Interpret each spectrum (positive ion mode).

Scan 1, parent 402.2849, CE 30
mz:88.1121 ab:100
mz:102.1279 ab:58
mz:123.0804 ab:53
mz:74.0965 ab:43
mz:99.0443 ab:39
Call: Fragment formulas: 123.0804 C8H11O+, 102.1279 C6H16N+, 88.1121 C5H14N+. Composition C21H40NO6+; not identified further. Elutes at 28.9 min.

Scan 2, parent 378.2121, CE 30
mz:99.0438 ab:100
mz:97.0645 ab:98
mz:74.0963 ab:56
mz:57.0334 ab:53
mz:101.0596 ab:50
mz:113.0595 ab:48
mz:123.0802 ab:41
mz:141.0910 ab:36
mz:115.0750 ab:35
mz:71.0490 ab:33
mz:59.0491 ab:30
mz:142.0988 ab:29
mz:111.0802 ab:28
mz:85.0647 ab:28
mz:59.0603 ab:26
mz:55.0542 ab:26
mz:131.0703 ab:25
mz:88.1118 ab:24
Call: Main product ions: 123.0802 C8H11O+, 113.0595 C6H9O2+, 101.0596 C5H9O2+, 99.0438 C5H7O2+, 97.0645 C6H9O+, 57.0334 C3H5O+. Composition C17H32NO8+; not identified further. Elutes at 29.0 min.

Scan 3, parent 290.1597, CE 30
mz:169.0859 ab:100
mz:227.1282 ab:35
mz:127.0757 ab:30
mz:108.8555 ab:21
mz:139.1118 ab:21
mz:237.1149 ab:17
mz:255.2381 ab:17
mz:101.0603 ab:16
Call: Main product ions: 227.1282 C12H19O4+, 169.0859 C9H13O3+, 127.0757 C7H11O2+. Composition C13H24NO6+; not identified further. Elutes at 28.9 min.

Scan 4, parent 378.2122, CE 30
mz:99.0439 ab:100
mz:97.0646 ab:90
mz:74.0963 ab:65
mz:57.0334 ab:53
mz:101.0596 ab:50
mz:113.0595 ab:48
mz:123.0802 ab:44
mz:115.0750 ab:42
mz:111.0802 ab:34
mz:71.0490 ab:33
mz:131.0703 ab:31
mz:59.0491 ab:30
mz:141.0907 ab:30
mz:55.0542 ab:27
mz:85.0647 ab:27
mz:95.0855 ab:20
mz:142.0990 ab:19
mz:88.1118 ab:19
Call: Composition C17H32NO8+; not identified further. Elutes at 28.9 min.

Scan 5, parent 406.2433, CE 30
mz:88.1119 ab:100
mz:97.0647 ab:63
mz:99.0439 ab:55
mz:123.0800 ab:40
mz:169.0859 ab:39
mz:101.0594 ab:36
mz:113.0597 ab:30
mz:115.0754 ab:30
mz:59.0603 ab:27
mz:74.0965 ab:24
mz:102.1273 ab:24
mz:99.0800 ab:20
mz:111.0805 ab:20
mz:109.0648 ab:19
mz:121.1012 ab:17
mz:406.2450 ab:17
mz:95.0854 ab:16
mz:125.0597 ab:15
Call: Tentative composition C19H36NO8+. Elutes at 28.9 min.

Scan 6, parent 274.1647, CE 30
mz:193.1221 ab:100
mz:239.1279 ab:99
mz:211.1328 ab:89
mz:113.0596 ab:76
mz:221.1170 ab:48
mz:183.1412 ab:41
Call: C13H24NO5+; most likely C13H20O5 as [M+NH4]+. No structure assigned. Elutes at 29.0 min.

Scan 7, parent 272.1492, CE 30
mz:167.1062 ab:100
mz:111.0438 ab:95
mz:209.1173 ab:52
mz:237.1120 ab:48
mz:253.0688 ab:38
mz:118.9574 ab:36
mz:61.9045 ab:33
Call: C13H22NO5+; most likely C13H18O5 as [M+NH4]+. No structure assigned. Elutes at 29.1 min.

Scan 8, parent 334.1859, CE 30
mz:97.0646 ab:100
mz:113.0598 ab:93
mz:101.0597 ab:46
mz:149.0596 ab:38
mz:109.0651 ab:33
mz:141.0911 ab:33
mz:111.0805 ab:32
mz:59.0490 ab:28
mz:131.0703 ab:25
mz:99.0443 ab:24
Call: Fragment formulas: 149.0596 C9H9O2+, 141.0911 C8H13O2+, 113.0598 C6H9O2+, 109.0651 C7H9O+, 101.0597 C5H9O2+, 97.0646 C6H9O+. Composition C15H28NO7+; not identified further. Elutes at 29.1 min.

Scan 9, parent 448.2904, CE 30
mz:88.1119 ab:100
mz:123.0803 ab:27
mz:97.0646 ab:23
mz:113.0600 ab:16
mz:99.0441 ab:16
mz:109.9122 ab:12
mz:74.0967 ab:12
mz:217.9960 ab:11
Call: Tentative composition C22H42NO8+. Elutes at 28.9 min.

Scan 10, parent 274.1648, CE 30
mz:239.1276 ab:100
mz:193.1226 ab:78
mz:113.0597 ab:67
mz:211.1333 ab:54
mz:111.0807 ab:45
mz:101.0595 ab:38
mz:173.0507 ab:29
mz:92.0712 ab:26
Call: Peaks explained: 239.1276 C13H19O4+, 193.1226 C12H17O2+. Composition C13H24NO5+; not identified further. Elutes at 28.9 min.

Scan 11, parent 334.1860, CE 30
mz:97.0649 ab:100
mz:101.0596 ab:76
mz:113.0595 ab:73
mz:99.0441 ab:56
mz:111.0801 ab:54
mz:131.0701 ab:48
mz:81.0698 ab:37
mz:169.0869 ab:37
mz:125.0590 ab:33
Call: Composition C15H28NO7+; not identified further. Elutes at 29.0 min.

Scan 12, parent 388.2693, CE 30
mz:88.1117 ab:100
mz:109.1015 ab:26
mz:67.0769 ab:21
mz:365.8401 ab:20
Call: Composition C20H38NO6+; not identified further. Elutes at 28.9 min.

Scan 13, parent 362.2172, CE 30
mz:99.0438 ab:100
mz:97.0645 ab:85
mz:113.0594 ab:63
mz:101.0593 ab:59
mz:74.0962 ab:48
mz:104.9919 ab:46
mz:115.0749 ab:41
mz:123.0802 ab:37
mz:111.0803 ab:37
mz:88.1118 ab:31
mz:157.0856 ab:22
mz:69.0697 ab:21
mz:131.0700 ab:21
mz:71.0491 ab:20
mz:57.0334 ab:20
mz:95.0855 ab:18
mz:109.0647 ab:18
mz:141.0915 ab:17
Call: Composition C17H32NO7+; not identified further. Elutes at 29.0 min.

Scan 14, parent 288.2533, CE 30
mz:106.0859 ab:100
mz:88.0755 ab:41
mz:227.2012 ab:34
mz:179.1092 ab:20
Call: Fragments: 227.2012 C14H27O2+, 106.0859 C4H12NO2+, 88.0755 C4H10NO+. Lauryl diethanolamide, CCCCCCCCCCCC(=O)N(CCO)CCO or a close isomer (C16H33NO3, [M+H]+). Elutes at 29.0 min.
Structure candidates for C16H33NO3 [M+H]+, most likely first: 0.16 Lauryl diethanolamide, CCCCCCCCCCCC(=O)N(CCO)CCO; 0.84 something else

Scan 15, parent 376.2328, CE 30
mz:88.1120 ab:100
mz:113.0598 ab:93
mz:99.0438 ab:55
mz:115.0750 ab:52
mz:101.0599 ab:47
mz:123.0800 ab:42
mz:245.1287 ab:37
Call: Main product ions: 113.0598 C6H9O2+, 99.0438 C5H7O2+, 88.1120 C5H14N+. Tentative composition C18H34NO7+. Elutes at 28.8 min.

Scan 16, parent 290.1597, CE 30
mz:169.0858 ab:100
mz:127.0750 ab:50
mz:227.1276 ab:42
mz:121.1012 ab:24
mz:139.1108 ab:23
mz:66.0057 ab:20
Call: Assigned ions: 169.0858 C9H13O3+, 127.0750 C7H11O2+. Composition C13H24NO6+; not identified further. Elutes at 29.1 min.

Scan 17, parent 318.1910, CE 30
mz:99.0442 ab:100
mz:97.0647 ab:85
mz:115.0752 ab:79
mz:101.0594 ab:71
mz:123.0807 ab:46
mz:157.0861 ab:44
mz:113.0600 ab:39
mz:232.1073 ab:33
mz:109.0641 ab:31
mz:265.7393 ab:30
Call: Tentative composition C15H28NO6+. Elutes at 28.9 min.

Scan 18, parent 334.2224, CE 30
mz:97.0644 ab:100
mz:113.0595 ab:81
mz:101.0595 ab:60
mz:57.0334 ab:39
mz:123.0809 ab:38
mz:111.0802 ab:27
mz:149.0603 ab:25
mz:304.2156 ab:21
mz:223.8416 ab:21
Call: Main product ions: 113.0595 C6H9O2+, 101.0595 C5H9O2+, 97.0644 C6H9O+. Composition C16H32NO6+; not identified further. Elutes at 29.0 min.

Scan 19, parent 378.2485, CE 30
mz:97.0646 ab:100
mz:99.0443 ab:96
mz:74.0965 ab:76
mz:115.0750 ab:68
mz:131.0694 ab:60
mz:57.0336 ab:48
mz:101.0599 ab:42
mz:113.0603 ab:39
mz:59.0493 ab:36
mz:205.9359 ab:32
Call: Composition C18H36NO7+; not identified further. Elutes at 28.9 min.

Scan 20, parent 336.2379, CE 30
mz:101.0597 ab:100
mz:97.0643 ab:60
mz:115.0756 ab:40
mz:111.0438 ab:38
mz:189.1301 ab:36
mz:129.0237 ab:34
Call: Assigned ions: 101.0597 C5H9O2+, 97.0643 C6H9O+. Composition C16H34NO6+; not identified further. Elutes at 29.0 min.

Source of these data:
Organism: Caenorhabditis elegans
Acquired on: Thermo Orbitrap ID-X Tribrid
Sample metadata: material: whole worms (day 1 adults); time: day 1 adult; medium: NGM plates with OP50, 51 mM NaCl; method: positive mode lipidomics, C18; genotype: osm-8(dr170) mutant; chromatography: Reversed phase; Thermo Accucore Vanquish C18+ UHPLC (100 x 2.1mm, 1.5um)
Study: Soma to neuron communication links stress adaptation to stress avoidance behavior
